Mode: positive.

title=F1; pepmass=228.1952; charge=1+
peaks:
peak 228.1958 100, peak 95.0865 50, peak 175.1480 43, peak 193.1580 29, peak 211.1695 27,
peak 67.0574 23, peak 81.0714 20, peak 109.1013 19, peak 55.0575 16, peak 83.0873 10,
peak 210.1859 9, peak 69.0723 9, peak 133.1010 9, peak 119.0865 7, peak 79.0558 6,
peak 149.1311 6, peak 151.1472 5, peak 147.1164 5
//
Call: The ion is C13H26NO2+. Class: Fatty Acyls. Retention time: 0.6 min.
Peak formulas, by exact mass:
  228.1958 precursor
  211.1695 C13H23O2+
  210.1859 C13H24NO+
  175.1480 C13H19+
  147.1164 C11H15+
  133.1010 C10H13+
  119.0865 C9H11+
  109.1013 C8H13+
  95.0865 C7H11+

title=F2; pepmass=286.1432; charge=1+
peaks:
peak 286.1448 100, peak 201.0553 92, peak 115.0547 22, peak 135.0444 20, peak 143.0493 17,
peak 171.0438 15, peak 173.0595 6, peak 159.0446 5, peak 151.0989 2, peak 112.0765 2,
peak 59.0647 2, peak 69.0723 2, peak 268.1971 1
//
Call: Putatively Piperine (C17H19NO3, [M+H]+): O=C(C=CC=Cc1ccc2c(c1)OCO2)N1CCCCC1. (Alkaloids and derivatives). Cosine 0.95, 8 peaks. Retention time: 0.6 min.
Peak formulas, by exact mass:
  286.1448 precursor
  201.0553 C12H9O3+ (piece *C(=O)C=CC=Cc1ccc2c(c1)OCO2)
  173.0595 C11H9O2+ (piece *C=CC=Cc1ccc2c(c1)OCO2)
  171.0438 C11H7O2+
  159.0446 C10H7O2+
  143.0493 C10H7O+
  135.0444 C8H7O2+
  115.0547 C9H7+

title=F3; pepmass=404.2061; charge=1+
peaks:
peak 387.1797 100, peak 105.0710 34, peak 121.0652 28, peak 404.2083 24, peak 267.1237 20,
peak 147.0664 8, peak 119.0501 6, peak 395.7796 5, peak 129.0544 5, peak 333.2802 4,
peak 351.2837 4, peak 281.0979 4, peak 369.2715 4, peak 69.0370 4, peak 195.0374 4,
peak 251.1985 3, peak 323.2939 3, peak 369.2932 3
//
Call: C22H30NO6+; most likely C22H26O6 as [M+NH4]+. No structure assigned. Retention time: 0.6 min.
Peak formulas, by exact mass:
  404.2083 precursor
  387.1797 C22H27O6+
  267.1237 C14H19O5+
  147.0664 C6H11O4+
  129.0544 C6H9O3+
  121.0652 C8H9O+
  119.0501 C8H7O+
  105.0710 C8H9+
Structure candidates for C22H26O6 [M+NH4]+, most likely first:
  Cc1ccc(C2OC3COC(c4ccc(C)cc4)OC3C(C(O)CO)O2)cc1 (0.47)
  Cc1cccc(C2OC3COC(c4cccc(C)c4)OC3C(C(O)CO)O2)c1 (0.06)
  Cc1ccccc1C1OC2COC(c3ccccc3C)OC2C(C(O)CO)O1 (0.05)
  Cc1ccc(C2OCC(C3OC(c4ccc(C)cc4)OC3C(O)CO)O2)cc1 (0.04)
  something else (0.38)

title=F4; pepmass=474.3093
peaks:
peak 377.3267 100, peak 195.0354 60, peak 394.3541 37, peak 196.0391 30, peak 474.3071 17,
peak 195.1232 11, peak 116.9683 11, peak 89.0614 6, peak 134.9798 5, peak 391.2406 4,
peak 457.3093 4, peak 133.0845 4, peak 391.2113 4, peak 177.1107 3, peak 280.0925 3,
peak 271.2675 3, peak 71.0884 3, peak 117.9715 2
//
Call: Not annotated. Retention time: 1.1 min.

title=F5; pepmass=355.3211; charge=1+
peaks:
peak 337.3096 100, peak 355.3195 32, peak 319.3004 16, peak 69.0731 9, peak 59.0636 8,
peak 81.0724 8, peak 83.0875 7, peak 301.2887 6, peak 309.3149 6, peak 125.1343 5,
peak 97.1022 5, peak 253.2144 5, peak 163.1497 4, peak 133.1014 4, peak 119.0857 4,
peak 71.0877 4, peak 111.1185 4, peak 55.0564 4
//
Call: The ion is C22H43O3+. Retention time: 1.2 min.
Peak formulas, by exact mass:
  355.3195 precursor
  337.3096 C22H41O2+
  319.3004 C22H39O+
  309.3149 C21H41O+
  301.2887 C22H37+
  133.1014 C10H13+
  119.0857 C9H11+
  97.1022 C7H13+

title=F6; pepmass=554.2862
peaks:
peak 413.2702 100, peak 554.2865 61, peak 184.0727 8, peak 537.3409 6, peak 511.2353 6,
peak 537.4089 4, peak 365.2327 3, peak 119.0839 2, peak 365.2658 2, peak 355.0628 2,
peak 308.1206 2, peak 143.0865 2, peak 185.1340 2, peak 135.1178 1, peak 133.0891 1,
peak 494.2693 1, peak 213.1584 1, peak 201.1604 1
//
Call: No confident match or formula. Retention time: 1.3 min.

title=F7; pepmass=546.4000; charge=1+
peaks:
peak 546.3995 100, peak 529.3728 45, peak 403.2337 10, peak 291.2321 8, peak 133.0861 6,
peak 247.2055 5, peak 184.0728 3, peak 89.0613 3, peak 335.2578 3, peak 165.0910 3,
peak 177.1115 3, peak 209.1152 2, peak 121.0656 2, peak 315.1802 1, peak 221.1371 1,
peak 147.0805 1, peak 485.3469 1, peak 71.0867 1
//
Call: C29H56NO8+; most likely C29H52O8 as [M+NH4]+. No structure assigned. Class: Benzene and substituted derivatives. Retention time: 1.3 min.
Peak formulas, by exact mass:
  546.3995 precursor
  529.3728 C29H53O8+
  403.2337 C20H35O8+
  291.2321 C19H31O2+
  247.2055 C17H27O+
  165.0910 C10H13O2+
  121.0656 C8H9O+
Structure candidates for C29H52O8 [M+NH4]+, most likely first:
  CCCCCCC(C)(C)c1ccc(OCCOCCOCCOCCOCCOCCOCCO)cc1 (0.31)
  CCCCCCCCCc1ccc(OCCOCCOCCOCCOCCOCCOCCO)cc1 (0.15)
  CCC(C)CCC(CC)c1ccc(OCCOCCOCCOCCOCCOCCOCCO)cc1 (0.05)
  CC(C)CCCCCCc1ccc(OCCOCCOCCOCCOCCOCCOCCO)cc1 (0.04)
  something else (0.45)

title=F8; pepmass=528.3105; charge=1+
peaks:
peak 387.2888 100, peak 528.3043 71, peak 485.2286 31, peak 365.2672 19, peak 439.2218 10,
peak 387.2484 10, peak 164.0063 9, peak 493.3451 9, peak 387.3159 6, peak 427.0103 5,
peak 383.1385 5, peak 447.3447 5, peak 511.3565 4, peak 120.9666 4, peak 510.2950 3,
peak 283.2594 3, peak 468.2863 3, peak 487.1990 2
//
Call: LPE 22:5, C27H46NO7P, [M+H]+; lysophosphatidylethanolamine by its class-specific fragments. Retention time: 1.4 min.
Peak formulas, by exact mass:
  528.3043 precursor
  387.2888 C25H39O3+

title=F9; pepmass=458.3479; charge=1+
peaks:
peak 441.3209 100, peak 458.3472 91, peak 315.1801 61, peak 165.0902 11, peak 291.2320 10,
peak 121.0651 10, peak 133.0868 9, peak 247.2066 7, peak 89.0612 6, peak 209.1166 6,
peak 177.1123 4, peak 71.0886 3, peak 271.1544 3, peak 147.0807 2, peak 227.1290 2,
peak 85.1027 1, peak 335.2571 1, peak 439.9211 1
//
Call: C25H48NO6+; most likely C25H44O6 as [M+NH4]+. No structure assigned. Class: Benzene and substituted derivatives. Retention time: 1.4 min.
Peak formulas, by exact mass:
  458.3472 precursor
  441.3209 C25H45O6+
  315.1801 C16H27O6+
  247.2066 C17H27O+
  209.1166 C12H17O3+
  121.0651 C8H9O+
Structure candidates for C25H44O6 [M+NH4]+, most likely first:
  CCCCCCC(C)(C)c1ccc(OCCOCCOCCOCCOCCO)cc1 (0.50)
  CCCCCCCCCc1ccc(OCCOCCOCCOCCOCCO)cc1 (0.06)
  CCC(C)CCC(CC)c1ccc(OCCOCCOCCOCCOCCO)cc1 (0.04)
  CCCCCC(C)(CC)c1ccc(OCCOCCOCCOCCOCCO)cc1 (0.04)
  something else (0.36)

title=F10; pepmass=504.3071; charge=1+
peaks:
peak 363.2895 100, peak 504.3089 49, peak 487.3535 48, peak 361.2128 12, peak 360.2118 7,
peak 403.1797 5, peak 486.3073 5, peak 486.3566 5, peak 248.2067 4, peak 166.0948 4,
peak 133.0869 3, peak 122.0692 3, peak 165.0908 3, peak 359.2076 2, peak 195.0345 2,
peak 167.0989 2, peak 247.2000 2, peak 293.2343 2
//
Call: LPE 20:3, C25H46NO7P, [M+H]+; lysophosphatidylethanolamine by its class-specific fragments. Retention time: 1.5 min.
Peak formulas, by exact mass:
  504.3089 precursor
  363.2895 C23H39O3+
  361.2128 C18H34O5P+

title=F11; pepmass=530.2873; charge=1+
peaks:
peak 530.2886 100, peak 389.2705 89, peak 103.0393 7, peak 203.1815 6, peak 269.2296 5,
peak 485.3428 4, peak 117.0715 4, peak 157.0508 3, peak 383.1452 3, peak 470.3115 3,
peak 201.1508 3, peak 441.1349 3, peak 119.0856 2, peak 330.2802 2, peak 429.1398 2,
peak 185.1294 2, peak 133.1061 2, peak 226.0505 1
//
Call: The ion is C26H45NO8P+. Class: Glycerophospholipids. Retention time: 1.5 min.
Peak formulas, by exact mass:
  530.2886 precursor
  389.2705 C24H37O4+
  103.0393 C4H7O3+

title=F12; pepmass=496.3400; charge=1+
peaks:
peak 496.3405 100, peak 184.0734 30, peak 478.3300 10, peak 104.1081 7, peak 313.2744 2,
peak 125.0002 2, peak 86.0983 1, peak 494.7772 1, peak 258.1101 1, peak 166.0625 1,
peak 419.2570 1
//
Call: LPC 16:0, C24H50NO7P, [M+H]+; lysophosphatidylcholine by its class-specific fragments. Retention time: 1.6 min.
Peak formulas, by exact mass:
  496.3405 precursor
  478.3300 C24H49NO6P+
  313.2744 C19H37O3+
  184.0734 C5H15NO4P+
  125.0002 C2H6O4P+
  104.1081 C5H14NO+

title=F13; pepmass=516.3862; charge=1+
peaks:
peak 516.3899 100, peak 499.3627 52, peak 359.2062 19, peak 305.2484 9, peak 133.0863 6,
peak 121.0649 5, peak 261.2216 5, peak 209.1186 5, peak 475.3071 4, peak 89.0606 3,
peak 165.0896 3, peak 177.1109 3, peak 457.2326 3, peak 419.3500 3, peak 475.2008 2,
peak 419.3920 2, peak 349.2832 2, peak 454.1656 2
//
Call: C28H54NO7+; most likely C28H50O7 as [M+NH4]+. No structure assigned. Class: Benzene and substituted derivatives. Retention time: 1.6 min.
Peak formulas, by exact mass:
  516.3899 precursor
  499.3627 C28H51O7+
  359.2062 C18H31O7+
  261.2216 C18H29O+
  209.1186 C12H17O3+
  121.0649 C8H9O+
Structure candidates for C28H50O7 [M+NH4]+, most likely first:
  CCCCCCCCCCc1ccc(OCCOCCOCCOCCOCCOCCO)cc1 (0.08)
  CCCCCCCC(C)(C)c1ccc(OCCOCCOCCOCCOCCOCCO)cc1 (in silico) (0.03)
  something else (0.89)

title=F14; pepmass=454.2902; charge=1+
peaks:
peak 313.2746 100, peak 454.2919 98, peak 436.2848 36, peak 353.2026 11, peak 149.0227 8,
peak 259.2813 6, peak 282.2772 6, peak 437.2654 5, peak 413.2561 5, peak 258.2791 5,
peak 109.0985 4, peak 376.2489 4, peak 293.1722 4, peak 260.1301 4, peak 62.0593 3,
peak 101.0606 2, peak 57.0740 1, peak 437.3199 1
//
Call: Fragments are those of a lysophosphatidylethanolamine. Mass fits LPE 16:0, C21H44NO7P, as [M+H]+. The spectrum gives chain length, not branching or attachment site. Retention time: 1.7 min.
Peak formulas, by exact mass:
  454.2919 precursor
  437.2654 C21H42O7P+
  436.2848 C21H43NO6P+
  313.2746 C19H37O3+
  258.2791 C16H36NO+
  149.0227 C8H5O3+

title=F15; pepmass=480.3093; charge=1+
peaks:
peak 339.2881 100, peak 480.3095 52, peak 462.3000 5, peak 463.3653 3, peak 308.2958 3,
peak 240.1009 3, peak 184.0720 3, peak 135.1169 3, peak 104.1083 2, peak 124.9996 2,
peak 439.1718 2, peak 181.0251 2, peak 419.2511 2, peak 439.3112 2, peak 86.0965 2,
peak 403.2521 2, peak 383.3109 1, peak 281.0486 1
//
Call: [M+H]+ of LPE 18:1, C23H46NO7P (rule-based lipid annotation). Retention time: 1.7 min.
Peak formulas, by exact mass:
  480.3095 precursor
  462.3000 C23H45NO6P+

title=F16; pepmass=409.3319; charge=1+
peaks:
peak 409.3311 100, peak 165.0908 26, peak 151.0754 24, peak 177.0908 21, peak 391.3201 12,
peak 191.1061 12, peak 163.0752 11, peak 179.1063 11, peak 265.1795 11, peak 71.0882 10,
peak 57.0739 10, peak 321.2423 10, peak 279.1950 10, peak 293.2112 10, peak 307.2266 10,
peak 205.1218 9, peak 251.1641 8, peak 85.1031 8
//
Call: Formula only (level 4): ion C25H45O4+; adduct uncertain. Retention time: 2.0 min.
Peak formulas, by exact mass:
  409.3311 precursor
  391.3201 C25H43O3+
  321.2423 C20H33O3+
  307.2266 C19H31O3+
  293.2112 C18H29O3+
  279.1950 C17H27O3+
  265.1795 C16H25O3+
  251.1641 C15H23O3+
  205.1218 C13H17O2+
  191.1061 C12H15O2+
  179.1063 C11H15O2+
  177.0908 C11H13O2+
  165.0908 C10H13O2+
  163.0752 C10H11O2+
  151.0754 C9H11O2+

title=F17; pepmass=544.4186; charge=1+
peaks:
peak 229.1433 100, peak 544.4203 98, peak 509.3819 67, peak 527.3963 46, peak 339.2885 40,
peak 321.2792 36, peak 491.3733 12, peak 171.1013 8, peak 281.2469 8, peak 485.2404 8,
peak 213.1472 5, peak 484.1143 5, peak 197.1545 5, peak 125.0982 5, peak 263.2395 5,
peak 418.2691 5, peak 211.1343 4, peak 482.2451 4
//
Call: C30H58NO7+; most likely C30H54O7 as [M+NH4]+. No structure assigned. Class: Fatty Acyls. Retention time: 2.0 min.
Peak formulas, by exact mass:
  544.4203 precursor
  527.3963 C30H55O7+
  491.3733 C30H51O5+
  339.2885 C21H39O3+
  321.2792 C21H37O2+
  281.2469 C18H33O2+
  229.1433 C12H21O4+
  211.1343 C12H19O3+
  197.1545 C12H21O2+
  171.1013 C9H15O3+

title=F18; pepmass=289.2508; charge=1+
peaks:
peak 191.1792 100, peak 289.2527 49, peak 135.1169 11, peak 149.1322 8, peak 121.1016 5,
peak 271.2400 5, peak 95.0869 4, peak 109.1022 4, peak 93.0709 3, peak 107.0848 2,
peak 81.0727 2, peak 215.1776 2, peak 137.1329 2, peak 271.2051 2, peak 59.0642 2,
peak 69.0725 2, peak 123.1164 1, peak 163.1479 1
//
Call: The ion is C20H33O+. Retention time: 2.1 min.
Peak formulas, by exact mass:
  289.2527 precursor
  191.1792 C14H23+
  149.1322 C11H17+
  135.1169 C10H15+
  121.1016 C9H13+

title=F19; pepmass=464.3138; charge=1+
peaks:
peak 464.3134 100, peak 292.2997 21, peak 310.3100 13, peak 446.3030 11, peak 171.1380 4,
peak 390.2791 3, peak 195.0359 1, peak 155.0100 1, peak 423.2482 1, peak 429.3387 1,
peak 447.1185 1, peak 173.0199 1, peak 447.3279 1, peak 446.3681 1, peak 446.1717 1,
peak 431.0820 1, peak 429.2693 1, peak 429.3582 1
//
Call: [M+H]+ of LPE O-18:2, C23H46NO6P. Retention time: 2.2 min.
Peak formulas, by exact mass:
  464.3134 precursor
  446.3030 C23H45NO5P+
  390.2791 C20H41NO4P+
  310.3100 C20H40NO+
  292.2997 C20H38N+
  171.1380 C10H19O2+

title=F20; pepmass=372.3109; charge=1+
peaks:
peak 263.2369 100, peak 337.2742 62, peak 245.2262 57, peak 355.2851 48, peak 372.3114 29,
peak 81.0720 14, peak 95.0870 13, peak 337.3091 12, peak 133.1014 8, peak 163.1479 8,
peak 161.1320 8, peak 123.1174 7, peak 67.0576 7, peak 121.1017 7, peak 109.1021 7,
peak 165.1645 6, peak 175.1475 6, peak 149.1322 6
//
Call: The ion is C21H42NO4+. Class: Fatty Acyls. Retention time: 2.2 min.
Peak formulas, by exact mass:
  372.3114 precursor
  355.2851 C21H39O4+
  337.2742 C21H37O3+
  263.2369 C18H31O+
  245.2262 C18H29+
  165.1645 C12H21+
  163.1479 C12H19+
  161.1320 C12H17+
  149.1322 C11H17+
  133.1014 C10H13+
  123.1174 C9H15+
  121.1017 C9H13+
  109.1021 C8H13+

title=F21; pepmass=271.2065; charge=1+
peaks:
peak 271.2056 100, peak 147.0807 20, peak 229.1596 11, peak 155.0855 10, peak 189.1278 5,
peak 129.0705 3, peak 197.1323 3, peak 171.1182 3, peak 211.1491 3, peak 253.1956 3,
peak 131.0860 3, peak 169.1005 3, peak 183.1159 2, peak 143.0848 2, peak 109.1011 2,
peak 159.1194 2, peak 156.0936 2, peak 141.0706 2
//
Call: The ion is C19H27O+. Retention time: 2.3 min.
Peak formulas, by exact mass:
  271.2056 precursor
  253.1956 C19H25+
  229.1596 C16H21O+
  211.1491 C16H19+
  197.1323 C15H17+
  189.1278 C13H17O+
  155.0855 C12H11+
  147.0807 C10H11O+
  141.0706 C11H9+
  131.0860 C10H11+
  129.0705 C10H9+
  109.1011 C8H13+
Structure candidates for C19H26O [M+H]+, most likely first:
  CC(C)c1ccc2c(c1)C(=O)CC1C(C)CCCC21C (in silico) (0.07)
  1,1,4a-trimethyl-7-propan-2-yl-3,4-dihydro-2H-fluoren-9-ol, CC(C)c1ccc2c(c1)C(O)=C1C(C)(C)CCCC12C (0.05)
  something else (0.88)

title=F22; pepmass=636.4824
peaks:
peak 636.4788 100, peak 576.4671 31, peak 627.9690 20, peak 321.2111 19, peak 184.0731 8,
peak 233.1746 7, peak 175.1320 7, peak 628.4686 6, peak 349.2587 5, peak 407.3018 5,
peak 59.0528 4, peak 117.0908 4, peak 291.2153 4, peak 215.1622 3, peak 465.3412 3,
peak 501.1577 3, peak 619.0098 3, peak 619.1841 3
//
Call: Unassigned. Retention time: 2.4 min.

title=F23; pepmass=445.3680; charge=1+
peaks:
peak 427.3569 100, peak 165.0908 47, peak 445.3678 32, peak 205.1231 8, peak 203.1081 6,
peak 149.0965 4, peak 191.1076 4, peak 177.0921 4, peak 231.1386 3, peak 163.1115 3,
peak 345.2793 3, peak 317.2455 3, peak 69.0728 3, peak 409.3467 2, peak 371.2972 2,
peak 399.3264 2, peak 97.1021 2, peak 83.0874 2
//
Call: The ion is C29H49O3+. Class: Prenol lipids. Retention time: 2.5 min.
Peak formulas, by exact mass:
  445.3678 precursor
  427.3569 C29H47O2+
  205.1231 C13H17O2+
  203.1081 C13H15O2+
  165.0908 C10H13O2+
  149.0965 C10H13O+

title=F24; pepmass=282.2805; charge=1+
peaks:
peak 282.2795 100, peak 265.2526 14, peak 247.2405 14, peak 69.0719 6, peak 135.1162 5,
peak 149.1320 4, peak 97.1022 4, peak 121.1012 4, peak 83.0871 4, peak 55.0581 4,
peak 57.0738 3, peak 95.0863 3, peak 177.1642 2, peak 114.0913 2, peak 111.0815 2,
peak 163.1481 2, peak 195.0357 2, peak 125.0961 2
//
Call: C18H36NO+; most likely C18H35NO as [M+H]+. No structure assigned. Class: Fatty Acyls. Retention time: 2.6 min.
Peak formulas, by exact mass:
  282.2795 precursor
  265.2526 C18H33O+
  149.1320 C11H17+
  135.1162 C10H15+
  125.0961 C8H13O+
  121.1012 C9H13+
  114.0913 C6H12NO+
  111.0815 C7H11O+
  97.1022 C7H13+
  95.0863 C7H11+

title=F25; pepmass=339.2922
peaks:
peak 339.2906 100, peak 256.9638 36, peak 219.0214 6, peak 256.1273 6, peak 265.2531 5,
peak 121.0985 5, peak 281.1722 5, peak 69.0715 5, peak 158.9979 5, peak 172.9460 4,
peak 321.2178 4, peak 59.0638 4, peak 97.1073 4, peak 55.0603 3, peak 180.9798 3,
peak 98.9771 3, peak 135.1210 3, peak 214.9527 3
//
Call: Unassigned. Retention time: 2.7 min.

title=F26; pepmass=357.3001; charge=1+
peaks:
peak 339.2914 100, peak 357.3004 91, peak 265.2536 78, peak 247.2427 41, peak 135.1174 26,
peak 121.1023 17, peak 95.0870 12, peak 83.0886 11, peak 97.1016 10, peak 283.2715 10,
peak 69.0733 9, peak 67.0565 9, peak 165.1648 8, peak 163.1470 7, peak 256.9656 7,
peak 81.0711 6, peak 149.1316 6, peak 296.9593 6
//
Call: The ion is C21H41O4+. Class: Glycerolipids. Retention time: 2.7 min.
Peak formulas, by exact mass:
  357.3004 precursor
  339.2914 C21H39O3+
  265.2536 C18H33O+
  247.2427 C18H31+
  165.1648 C12H21+
  135.1174 C10H15+
  121.1023 C9H13+
  97.1016 C7H13+

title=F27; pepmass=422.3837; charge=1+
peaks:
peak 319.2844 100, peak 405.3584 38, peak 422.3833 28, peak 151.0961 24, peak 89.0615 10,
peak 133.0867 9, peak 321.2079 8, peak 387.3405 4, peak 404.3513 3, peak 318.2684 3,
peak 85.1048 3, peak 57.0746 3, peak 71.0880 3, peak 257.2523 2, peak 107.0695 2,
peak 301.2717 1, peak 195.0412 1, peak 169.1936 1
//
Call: C23H52NO5+; most likely C23H48O5 as [M+NH4]+. No structure assigned. Class: Organooxygen compounds. Retention time: 2.7 min.
Peak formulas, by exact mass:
  422.3833 precursor
  405.3584 C23H49O5+
  319.2844 C18H39O4+
  151.0961 C6H15O4+

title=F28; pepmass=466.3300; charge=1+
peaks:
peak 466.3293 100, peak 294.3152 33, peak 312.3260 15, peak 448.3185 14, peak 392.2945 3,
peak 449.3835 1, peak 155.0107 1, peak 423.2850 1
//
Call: C23H49NO6P+; most likely C23H48NO6P as [M+H]+. No structure assigned. Class: Glycerophospholipids. Retention time: 2.8 min.
Peak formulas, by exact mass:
  466.3293 precursor
  448.3185 C23H47NO5P+
  392.2945 C20H43NO4P+
  312.3260 C20H42NO+
  294.3152 C20H40N+

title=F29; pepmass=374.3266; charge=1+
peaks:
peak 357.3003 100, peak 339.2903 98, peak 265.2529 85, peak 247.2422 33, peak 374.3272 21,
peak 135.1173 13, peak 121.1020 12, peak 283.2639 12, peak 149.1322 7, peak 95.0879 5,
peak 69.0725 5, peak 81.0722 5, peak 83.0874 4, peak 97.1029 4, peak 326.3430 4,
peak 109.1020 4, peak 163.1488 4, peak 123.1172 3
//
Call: [M+NH4]+ of MG 18:1, C21H40O4. Retention time: 2.9 min.
Peak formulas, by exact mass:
  374.3272 precursor
  357.3003 C21H41O4+
  339.2903 C21H39O3+
  283.2639 C18H35O2+
  265.2529 C18H33O+
  247.2422 C18H31+
  149.1322 C11H17+
  135.1173 C10H15+
  121.1020 C9H13+

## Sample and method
Sample origin: Homo sapiens
Method: QTOF positive mode
Material: white subcutaneous adipose tissue
Title: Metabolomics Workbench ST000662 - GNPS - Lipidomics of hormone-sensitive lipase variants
Tags: Metabolomics Workbench, ST000662, MS analysis
